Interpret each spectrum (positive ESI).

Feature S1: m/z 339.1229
strong (>30%): 339.1225 [precursor] 297.1122 [C18H17O4+ (C2H2O lost)] 293.1174 [C19H17O3+ (CH2O2 lost)] 279.1019 [C18H15O3+ (C2H4O2 lost)] 275.1067 [C19H15O2+ (CH2O2 + H2O lost)] 261.0913 [C18H13O2+ (C2H6O3 lost)] 251.1071 [C17H15O2+ (C3H4O3 lost)]
medium (5-30%): 321.1148 303.1019 [C20H15O3+ (2 H2O lost)] 278.0953 277.1223 [C19H17O2+ (CH2O3 lost)] 265.1192 262.0986 260.0816 259.1120 [C19H15O+ (CH4O4 lost)] 239.0701 [C15H11O3+] 238.1003 207.8621 103.8808
What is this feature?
Ion formula C20H19O5+; adduct and structure open. (p = 1.00). It comes off at 407 s.

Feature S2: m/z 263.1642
strong (>30%): 137.0960 [C9H13O+] 135.0803 [C9H11O+] 125.0959 [C8H13O+] 119.0853 [C9H11+] 111.0440 [C6H7O2+] 109.1012 [C8H13+] 107.0855 [C8H11+] 81.0700 [C6H9+]
medium (5-30%): 263.1630 [precursor] 227.1426 [C16H19O+ (2 H2O lost)] 199.1480 [C15H19+ (CH2O2 + H2O lost)] 171.1165 [C13H15+ (C3H8O3 lost)] 163.0750 [C10H11O2+] 157.1011 [C12H13+] 153.0911 [C9H13O2+] 147.0795 [C10H11O+] 133.1009 [C10H13+] 123.0806 [C8H11O+] 121.1009 [C9H13+] 109.0648 [C7H9O+] 105.0699 [C8H9+] 97.0646 [C6H9O+] 95.0854 [C7H11+] 95.0489 [C6H7O+] 93.0700 [C7H9+] 91.0542 [C7H7+] 79.0544 [C6H7+] 67.0545 [C5H7+]
Identity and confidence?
Ion formula C16H23O3+; adduct and structure open. (p = 1.00). It comes off at 176 s.

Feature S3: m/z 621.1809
strong (>30%): 287.0547 [C15H11O6+] 69.0338 [C4H5O+]
medium (5-30%): 535.6481 525.1760 [C28H29O10+ (CH4O5 lost)] 411.6648 340.0521 326.7185 305.9510 131.8805 129.0546 [C6H9O3+] 111.0441 [C6H7O2+] 83.0495 [C5H7O+] 62.0155
Best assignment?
Ion C29H33O15+, likely [M+H]+ of C29H32O15; structure open. (p = 0.96). It comes off at 143 s.

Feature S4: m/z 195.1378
strong (>30%): 195.1379 [precursor] 177.1275 [C12H17O+ (H2O lost)] 159.1169 [C12H15+ (2 H2O lost)] 149.1325 [C11H17+ (CH2O2 lost)] 135.1168 [C10H15+ (C2H4O2 lost)] 109.1013 [C8H13+ (C4H6O2 lost)] 107.0856 [C8H11+ (C4H8O2 lost)] 93.0700 [C7H9+]
medium (5-30%): 185.0058 166.9953 139.0754 [C8H11O2+ (C4H8 lost)] 137.0232 136.0475 135.0807 [C9H11O+ (C3H8O lost)] 135.0438 133.1009 [C10H13+ (C2H6O2 lost)] 131.0850 [C10H11+ (C2H8O2 lost)] 121.1009 [C9H13+ (C3H6O2 lost)] 121.0649 [C8H9O+ (C4H10O lost)] 111.0802 [C7H11O+ (C5H8O lost)] 105.0699 [C8H9+ (C4H10O2 lost)] 95.0855 [C7H11+] 84.9598 83.0858 [C6H11+] 81.0700 [C6H9+] 79.0544 [C6H7+] 69.0702 [C5H9+] 67.0546 [C5H7+]
Annotation?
Ion C12H19O2+, likely [M+H]+ of C12H18O2; structure open. (p = 0.94). It comes off at 193 s.

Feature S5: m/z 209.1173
strong (>30%): 209.1172 [precursor] 194.0937 [C11H14O3+•] 181.0858 [C10H13O3+ (C2H4 lost)] 178.0988 [C11H14O2+•] 168.0781 [C9H12O3+•]
medium (5-30%): 179.0702 [C10H11O3+ (C2H6 lost)] 177.0910 [C11H13O2+ (CH4O lost)] 166.0625 [C9H10O3+•] 165.0546 [C9H9O3+ (C3H8 lost)] 163.0753 [C10H11O2+ (C2H6O lost)] 162.0676 [C10H10O2+•] 153.0545 [C8H9O3+ (C4H8 lost)] 151.0756 [C9H11O2+ (C3H6O lost)] 149.0960 [C10H13O+ (C2H4O2 lost)] 149.0596 [C9H9O2+ (C3H8O lost)] 147.0805 [C10H11O+ (C2H6O2 lost)] 147.0438 [C9H7O2+ (C3H10O lost)] 146.0727 135.0803 [C9H11O+ (C3H6O2 lost)] 121.0648 [C8H9O+ (C4H8O2 lost)]
weak (<5%): 161.0599 154.0623 145.0647 136.0519 133.0282 117.0698 107.0490 [C7H7O+] 91.0542 [C7H7+]
What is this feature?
Ion formula C12H17O3+; adduct and structure open. (p = 1.00). It comes off at 446 s.

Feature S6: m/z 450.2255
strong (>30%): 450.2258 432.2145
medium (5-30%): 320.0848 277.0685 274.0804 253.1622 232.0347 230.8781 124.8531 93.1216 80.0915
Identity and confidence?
Unassigned. It comes off at 394 s.

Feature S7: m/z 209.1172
strong (>30%): 209.1173 [precursor] 194.0938 [C11H14O3+•] 181.0860 [C10H13O3+ (C2H4 lost)] 178.0990 [C11H14O2+•] 168.0781 [C9H12O3+•]
medium (5-30%): 179.0704 [C10H11O3+ (C2H6 lost)] 177.0909 [C11H13O2+ (CH4O lost)] 166.0626 [C9H10O3+•] 165.0545 [C9H9O3+ (C3H8 lost)] 163.0756 [C10H11O2+ (C2H6O lost)] 162.0676 [C10H10O2+•] 153.0547 [C8H9O3+ (C4H8 lost)] 151.0754 [C9H11O2+ (C3H6O lost)] 149.0597 [C9H9O2+ (C3H8O lost)] 147.0800 [C10H11O+ (C2H6O2 lost)] 135.0807 [C9H11O+ (C3H6O2 lost)] 121.0649 [C8H9O+ (C4H8O2 lost)]
weak (<5%): 183.0335 179.1062 152.0836 150.0664 149.0962 [C10H13O+ (C2H4O2 lost)] 147.0441 [C9H7O2+ (C3H10O lost)] 146.0728 137.0600 133.0286 119.0490 91.0543
Which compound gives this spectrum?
Ion formula C12H17O3+; adduct and structure open. (p = 1.00). It comes off at 400 s.
Structure candidates, most likely first: alpha-Asarone, CC=Cc1cc(OC)c(OC)cc1OC as [M+H]+, p=0.06; Isoelemicin, CC=Cc1cc(OC)c(OC)c(OC)c1 as [M+H]+, p=0.06; 1-(3,4,5-trimethoxyphenyl)propan-2-ol, COc1cc(CC(C)O)cc(OC)c1OC as [M+H-H2O]+ (in silico), p=0.03; other, p=0.85

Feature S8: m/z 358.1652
strong (>30%): 358.1648 [precursor] 311.1277 [C19H19O4+ (CH5NO lost)] 298.1198 [C18H18O4+•] 279.1015 [C18H15O3+ (C2H9NO2 lost)]
medium (5-30%): 341.1613 340.1546 [C20H22NO4+ (H2O lost)] 297.1122 [C18H17O4+ (C2H7NO lost)] 296.1044 [C18H16O4+•] 283.0971 [C17H15O4+ (C3H9NO lost)] 281.0802 [C17H13O4+ (C3H11NO lost)] 280.1089 [C18H16O3+•] 267.1017 [C17H15O3+ (C3H9NO2 lost)] 265.0859 [C17H13O3+ (C3H11NO2 lost)] 264.0780 [C17H12O3+•] 255.1010 [C16H15O3+] 251.1068 [C17H15O2+] 251.0707 248.0828 [C17H12O2+•]
weak (<5%): 337.7698 327.1234 308.1282 299.1267 295.0959 282.0889 252.0775 247.0750 [C17H11O2+] 236.0829 175.2050
What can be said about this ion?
Ion formula C20H24NO5+; adduct and structure open. (p = 1.00). It comes off at 118 s.

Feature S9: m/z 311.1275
strong (>30%): 311.1273 [precursor] 296.1042 [C18H16O4+•] 280.1093 [C18H16O3+•] 279.1013 [C18H15O3+ (CH4O lost)] 265.0858 [C17H13O3+ (C2H6O lost)]
medium (5-30%): 296.0727 281.0808 [C17H13O4+ (C2H6 lost)] 264.0779 [C17H12O3+•] 251.1066 [C17H15O2+ (C2H4O2 lost)] 248.0837 [C17H12O2+•] 236.0826
weak (<5%): 263.8501 258.2145 253.0863 247.0748 237.0886 221.0980 120.9064 120.8982
Annotation?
Ion formula C19H19O4+; adduct and structure open. (p = 0.99). It comes off at 92 s.

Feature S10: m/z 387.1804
strong (>30%): 201.0909 [C13H13O2+] 181.0859 [C10H13O3+] 167.0705 [C9H11O3+]
medium (5-30%): 233.1174 [C14H17O3+] 173.0963 [C12H13O+] 158.0732 145.1012 [C11H13+] 121.0650 [C8H9O+] 107.0491 [C7H7O+]
weak (<5%): 290.8469
Annotation?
Putatively Fragransin B2 (C22H28O7, [M+H-H2O]+): COc1cc(C2OC(c3cc(OC)c(O)c(OC)c3)C(C)C2C)cc(OC)c1O. It comes off at 517 s.

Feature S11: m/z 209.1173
strong (>30%): 209.1174 [precursor] 194.0938 [C11H14O3+•] 181.0860 [C10H13O3+ (C2H4 lost)] 178.0989 [C11H14O2+•]
medium (5-30%): 179.0704 [C10H11O3+ (C2H6 lost)] 177.0913 [C11H13O2+ (CH4O lost)] 168.0781 [C9H12O3+•] 166.0626 [C9H10O3+•] 165.0550 [C9H9O3+ (C3H8 lost)] 163.0755 [C10H11O2+ (C2H6O lost)] 162.0676 [C10H10O2+•] 151.0755 [C9H11O2+ (C3H6O lost)] 147.0804 [C10H11O+ (C2H6O2 lost)] 135.0806 [C9H11O+ (C3H6O2 lost)] 121.0649 [C8H9O+ (C4H8O2 lost)]
weak (<5%): 179.1062 [C11H15O2+ (CH2O lost)] 161.0602 153.0545 [C8H9O3+ (C4H8 lost)] 150.0655 149.0960 [C10H13O+ (C2H4O2 lost)] 149.0598 147.0443 [C9H7O2+ (C3H10O lost)] 146.0727 145.0645 134.0728 119.0490 107.0491 [C7H7O+] 91.0545
Which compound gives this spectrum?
Ion formula C12H17O3+; adduct and structure open. (p = 1.00). It comes off at 493 s.

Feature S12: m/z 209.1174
strong (>30%): 209.1173 [precursor] 194.0938 [C11H14O3+•] 181.0859 [C10H13O3+ (C2H4 lost)] 178.0989 [C11H14O2+•] 168.0781 [C9H12O3+•]
medium (5-30%): 179.0704 [C10H11O3+ (C2H6 lost)] 177.0910 [C11H13O2+ (CH4O lost)] 166.0624 [C9H10O3+•] 165.0546 [C9H9O3+ (C3H8 lost)] 163.0754 [C10H11O2+ (C2H6O lost)] 162.0676 [C10H10O2+•] 153.0547 [C8H9O3+ (C4H8 lost)] 151.0755 [C9H11O2+ (C3H6O lost)] 147.0804 [C10H11O+ (C2H6O2 lost)] 147.0437 [C9H7O2+ (C3H10O lost)] 135.0804 [C9H11O+ (C3H6O2 lost)] 121.0648 [C8H9O+ (C4H8O2 lost)]
weak (<5%): 179.1064 161.0598 154.0629 149.0960 [C10H13O+ (C2H4O2 lost)] 149.0596 [C9H9O2+ (C3H8O lost)] 146.0726 133.0648 133.0284 117.0700 107.0490 91.0543 [C7H7+]
Annotation?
Ion formula C12H17O3+; adduct and structure open. (p = 1.00). It comes off at 427 s.

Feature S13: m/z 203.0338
strong (>30%): 203.0338 [precursor]
medium (5-30%): 175.0391 [C10H7O3+ (CO lost)] 147.1167 147.0440 [C9H7O2+ (C2O2 lost)]
weak (<5%): 161.1327 159.0441 [C10H7O2+ (CO2 lost)] 133.1014 131.0491 [C9H7O+ (C2O3 lost)] 129.1390 121.1009 119.0849 112.1122 109.1013 107.0853 105.0700 95.0854 91.0542 81.0700 69.0701 57.0203
Identity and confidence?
Ion formula C11H7O4+; adduct and structure open. May be an in-source fragment. (p = 0.97). It comes off at 304 s.

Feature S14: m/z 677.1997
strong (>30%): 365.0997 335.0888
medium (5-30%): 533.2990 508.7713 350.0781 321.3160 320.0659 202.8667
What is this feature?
Unknown. It comes off at 474 s.

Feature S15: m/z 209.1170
strong (>30%): 209.1172 [precursor] 194.0937 [C11H14O3+•] 181.0859 [C10H13O3+ (C2H4 lost)] 178.0989 [C11H14O2+•] 168.0782 [C9H12O3+•]
medium (5-30%): 188.0230 179.0705 [C10H11O3+ (C2H6 lost)] 179.0176 177.0910 [C11H13O2+ (CH4O lost)] 177.0547 166.0623 [C9H10O3+•] 165.0546 [C9H9O3+ (C3H8 lost)] 163.0751 [C10H11O2+ (C2H6O lost)] 162.0674 [C10H10O2+•] 153.0546 [C8H9O3+ (C4H8 lost)] 151.0755 [C9H11O2+ (C3H6O lost)] 149.0600 [C9H9O2+ (C3H8O lost)] 147.0808 [C10H11O+ (C2H6O2 lost)] 147.0441 [C9H7O2+ (C3H10O lost)] 135.0800 [C9H11O+ (C3H6O2 lost)] 121.0649 [C8H9O+ (C4H8O2 lost)] 55.0184 [C3H3O+]
weak (<5%): 191.0700 149.0965 [C10H13O+ (C2H4O2 lost)] 146.0724 107.0491 [C7H7O+] 103.0541 [C8H7+] 91.0543 [C7H7+]
Identity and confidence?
Ion formula C12H17O3+; adduct and structure open. (p = 1.00). It comes off at 461 s.
Structure candidates, most likely first: alpha-Asarone, CC=Cc1cc(OC)c(OC)cc1OC as [M+H]+, p=0.06; Isoelemicin, CC=Cc1cc(OC)c(OC)c(OC)c1 as [M+H]+, p=0.06; 1-(3,4,5-trimethoxyphenyl)propan-2-ol, COc1cc(CC(C)O)cc(OC)c1OC as [M+H-H2O]+ (in silico), p=0.03; other, p=0.85

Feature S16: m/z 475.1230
strong (>30%): 313.0706 [C17H13O6+]
medium (5-30%): 475.1240 [precursor] 298.0469 [C16H10O6+•]
weak (<5%): 355.0799 353.8360 287.0552 201.8950 193.8869 101.0917 85.0286 83.0495 69.0338
What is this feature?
Ion formula C23H23O11+; adduct and structure open. (p = 0.98). It comes off at 159 s.

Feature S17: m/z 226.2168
strong (>30%): 226.2165 [precursor] 184.2060 [C12H26N+ (C2H2O lost)] 69.0702 [C5H9+]
medium (5-30%): 128.1434 [C8H18N+ (C6H10O lost)] 111.1169 [C8H15+] 97.1012 [C7H13+] 83.0857 [C6H11+] 72.0447 [C3H6NO+] 71.0858 [C5H11+] 60.0448 [C2H6NO+] 57.0703 [C4H9+] 55.0547 [C4H7+]
weak (<5%): 198.1004 170.1541 [C10H20NO+ (C4H8 lost)] 170.1047 156.1383 142.1590 142.1228 [C8H16NO+ (C6H12 lost)] 125.1328 116.1212 114.1278 100.0756 85.1014 [C6H13+] 55.0181
Identity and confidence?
Ion formula C14H28NO+; adduct and structure open. (p = 1.00). It comes off at 340 s.

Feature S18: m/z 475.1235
strong (>30%): 313.0705 [C17H13O6+]
medium (5-30%): 475.1234 [precursor] 298.0463 [C16H10O6+•]
weak (<5%): 192.9263 115.0579 96.1206 85.0284 [C4H5O2+] 72.9031
Which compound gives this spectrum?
Ion formula C23H23O11+; adduct and structure open. (p = 0.98). It comes off at 128 s.

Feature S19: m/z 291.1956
strong (>30%): 291.1948 [precursor] 273.1847 [C18H25O2+ (H2O lost)] 147.0805 [C10H11O+] 145.1016 [C11H13+] 119.0856 [C9H11+] 81.0700 [C6H9+]
medium (5-30%): 249.1484 235.0592 161.0961 [C11H13O+] 159.1170 [C12H15+] 157.1011 [C12H13+] 135.0804 [C9H11O+] 133.1008 [C10H13+] 131.0855 [C10H11+] 125.0963 [C8H13O+] 121.1010 [C9H13+] 117.0697 [C9H9+] 109.1010 [C8H13+] 107.0856 [C8H11+] 105.0702 [C8H9+] 97.1012 [C7H13+] 95.0853 [C7H11+] 93.0700 [C7H9+] 91.0542 [C7H7+] 83.0856 [C6H11+] 79.0544 [C6H7+] 67.0545 [C5H7+] 55.0547 [C4H7+]
Identity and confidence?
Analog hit: FA 18:4;O | [M+H]+ | delta -2.0157 | -H2. 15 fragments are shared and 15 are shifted. Formula C18H26O3, [M+H]+. Probably two fewer hydrogens (one more ring or double bond); the site is not known. The link is tentative. It comes off at 443 s.

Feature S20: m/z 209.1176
strong (>30%): 209.1172 [precursor] 194.0937 [C11H14O3+•] 181.0858 [C10H13O3+ (C2H4 lost)] 178.0987 [C11H14O2+•] 168.0780 [C9H12O3+•]
medium (5-30%): 179.0702 [C10H11O3+ (C2H6 lost)] 177.0909 [C11H13O2+ (CH4O lost)] 166.0624 [C9H10O3+•] 165.0546 [C9H9O3+ (C3H8 lost)] 163.0754 [C10H11O2+ (C2H6O lost)] 162.0674 [C10H10O2+•] 153.0544 [C8H9O3+ (C4H8 lost)] 151.0753 [C9H11O2+ (C3H6O lost)] 147.0803 [C10H11O+ (C2H6O2 lost)] 135.0802 [C9H11O+ (C3H6O2 lost)] 121.0648 [C8H9O+ (C4H8O2 lost)]
weak (<5%): 179.1058 [C11H15O2+ (CH2O lost)] 169.0861 154.0624 150.0657 149.0956 [C10H13O+ (C2H4O2 lost)] 149.0595 [C9H9O2+ (C3H8O lost)] 147.0438 [C9H7O2+ (C3H10O lost)] 146.0725 145.0646 136.0519 117.0696 91.0541 [C7H7+]
What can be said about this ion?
Ion formula C12H17O3+; adduct and structure open. (p = 1.00). It comes off at 478 s.

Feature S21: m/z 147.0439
strong (>30%): 147.0439 [precursor] 119.0491 [C8H7O+ (CO lost)] 91.0542 [C7H7+ (C2O2 lost)]
medium (5-30%): 124.0149
weak (<5%): 142.0258 137.0117 123.9644 119.0855 105.0698 65.0389
Best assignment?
Ion formula C9H7O2+; adduct and structure open. (p = 1.00). It comes off at 133 s.

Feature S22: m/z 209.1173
strong (>30%): 209.1171 [precursor] 194.0936 [C11H14O3+•] 181.0858 [C10H13O3+ (C2H4 lost)] 178.0988 [C11H14O2+•] 168.0780 [C9H12O3+•]
medium (5-30%): 179.0701 [C10H11O3+ (C2H6 lost)] 177.0910 [C11H13O2+ (CH4O lost)] 166.0624 [C9H10O3+•] 165.0546 [C9H9O3+ (C3H8 lost)] 163.0753 [C10H11O2+ (C2H6O lost)] 162.0675 [C10H10O2+•] 153.0545 [C8H9O3+ (C4H8 lost)] 151.0753 [C9H11O2+ (C3H6O lost)] 149.0960 [C10H13O+ (C2H4O2 lost)] 147.0803 [C10H11O+ (C2H6O2 lost)] 147.0439 [C9H7O2+ (C3H10O lost)] 146.0726 135.0803 [C9H11O+ (C3H6O2 lost)] 121.0647 [C8H9O+ (C4H8O2 lost)]
weak (<5%): 179.1053 161.0597 149.0597 [C9H9O2+ (C3H8O lost)] 145.0648 136.0517 133.0281 117.0699 107.0491 91.0541 [C7H7+]
Identity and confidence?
Ion formula C12H17O3+; adduct and structure open. (p = 1.00). It comes off at 532 s.

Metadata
Acquired on: Q Exactive
Preparation in this study: Natural product library plates analysed by LC-MS/MS, Q Exactive, positive ionisation mode.
Method: Q Exactive, positive mode
Material: natural product library plate
Project: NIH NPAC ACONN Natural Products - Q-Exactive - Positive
